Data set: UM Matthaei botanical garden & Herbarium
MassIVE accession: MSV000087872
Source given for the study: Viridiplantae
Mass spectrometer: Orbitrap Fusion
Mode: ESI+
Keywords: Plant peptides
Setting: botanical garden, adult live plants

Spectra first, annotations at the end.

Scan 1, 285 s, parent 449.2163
85.0288 28 C4H5O2+
95.0858 25 C7H11+
111.0447 15 C6H7O2+
119.0854 25 C9H11+
145.1015 24 C11H13+
147.1170 42 C11H15+
157.1007 22 C12H13+
159.1172 18 C12H15+
161.1330 16 C12H17+
165.0910 15 C10H13O2+
171.1168 20 C13H15+
173.1327 19 C13H17+
183.1174 14 C14H15+
185.1330 14 C14H17+
199.1479 31 C15H19+
201.1635 77 C15H21+
211.1476 22 C16H19+
213.1631 23 C16H21+
215.1440 15 C15H19O+
215.1807 15
225.1644 24 C17H21+
229.1584 91 C16H21O+
231.1751 15 C16H23O+
241.1585 22 C17H21O+
243.1735 31 C17H23O+
255.1753 17 C18H23O+
269.1542 16 C18H21O2+
273.1861 15
285.1842 27 C19H25O2+
309.1851 56 C21H25O2+
327.1948 61 C21H27O3+
345.2064 45 C21H29O4+
391.1752 16 C21H27O7+ loss of C3H6O
413.1936 22
431.2069 46 C24H31O7+ loss of H2O
449.2168 100 precursor
Scan 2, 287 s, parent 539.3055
67.0549 3
71.0497 8 C4H7O+
81.0703 19 C6H9+
83.0859 3
85.0287 7 C4H5O2+
85.0652 10 C5H9O+
95.0858 13 C7H11+
97.0286 3
97.1016 5 C7H13+
99.0807 6 C6H11O+
105.0185 6 C3H5O4+
109.1014 10 C8H13+
121.1013 12 C9H13+
123.1168 17 C9H15+
127.0389 11 C6H7O3+
135.1166 15 C10H15+
137.1323 11 C10H17+
145.0492 4
149.1322 9 C11H17+
163.1477 6 C12H19+
177.1636 3
195.0653 10 C10H11O4+
219.2104 18 C16H27+
237.2209 33 C16H29O+
255.2314 100 C16H31O2+
273.2421 15 C16H33O3+
291.2522 5 C16H35O4+
345.1322 6
Scan 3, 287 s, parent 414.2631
70.0657 12 C4H8N+
107.0857 4 C8H11+
116.0707 18 C5H10NO2+
119.0855 8 C9H11+
121.1012 5 C9H13+
128.0707 13 C6H10NO2+
134.0962 5 C9H12N+
143.0860 6 C11H11+
144.0934 4
145.1010 5 C11H13+
157.1009 10 C12H13+
159.1167 3 C12H15+
167.1066 4 C10H15O2+
168.1016 9 C9H14NO2+
171.1169 5 C13H15+
173.1325 5 C13H17+
182.1173 3 C10H16NO2+
183.1165 9 C14H15+
185.1326 5 C14H17+
195.1165 5 C15H15+
197.1321 7 C15H17+
199.1478 4 C15H19+
207.1168 3 C16H15+
209.1321 11 C16H17+
221.1325 3 C17H17+
223.1477 12 C17H19+
233.1533 30 C15H21O2+
248.1558 4
263.1787 9 C20H23+
265.1945 11 C20H25+
281.1896 7 C20H25O+
283.2059 8 C20H27O+
352.2638 13 C24H34NO+ loss of CH2O3
356.2219 4 C22H30NO3+ loss of C3H6O
396.2527 43 C25H34NO3+ loss of H2O
414.2641 100 precursor
Scan 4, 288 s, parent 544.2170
121.0649 16 C8H9O+
123.0440 4
125.0598 6 C7H9O2+
133.0283 46 C8H5O2+
136.0755 6 C8H10NO+
137.0596 4
139.0752 4 C8H11O2+
149.0594 4 C9H9O2+
153.0543 13 C8H9O3+
155.0701 14 C8H11O3+
164.0704 27 C9H10NO2+
165.0544 35 C9H9O3+
167.0700 24 C9H11O3+
177.0544 28 C10H9O3+
181.0855 7 C10H13O3+
183.0649 31 C9H11O4+
185.0804 6 C9H13O4+
195.0650 64 C10H11O4+
213.0754 100 C10H13O5+
314.1382 43 C18H20NO4+
330.1332 8 C18H20NO5+
345.1328 31 C19H21O6+
346.1032 3
Scan 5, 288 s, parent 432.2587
85.0289 6 C4H5O2+
107.0856 3 C8H11+
119.0857 3 C9H11+
145.0491 4 C6H9O4+
145.1011 5 C11H13+
159.1166 18 C12H15+
161.0959 10 C11H13O+
161.1322 8 C12H17+
175.1114 8 C12H15O+
177.1272 24 C12H17O+
179.1426 3
199.1478 7 C15H19+
217.1584 58 C15H21O+
235.1689 100 C15H23O2+

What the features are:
1 (449.2163): Best ion formula, uncertain: C24H33O8+.
2 (539.3055): Likely formula C25H46O12 ([M+H]+, ion C25H47O12+).
3 (414.2631): Ion formula C25H36NO4+; adduct and structure open.
4 (544.2170): Best ion formula, uncertain: C28H34NO10+.
5 (432.2587): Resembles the [M+NH4]+ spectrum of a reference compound (CC(=O)CCC1=C(C)C(OC2OC(CO)C(O)C(O)C2O)C(O)CC1(C)C, m/z 406.2435); the precursor differs by +C2H2. Formula C21H34O8, [M+NH4]+. Most simply C2H2 more (two carbons and a double bond), position undetermined. The scaffold is a hypothesis.
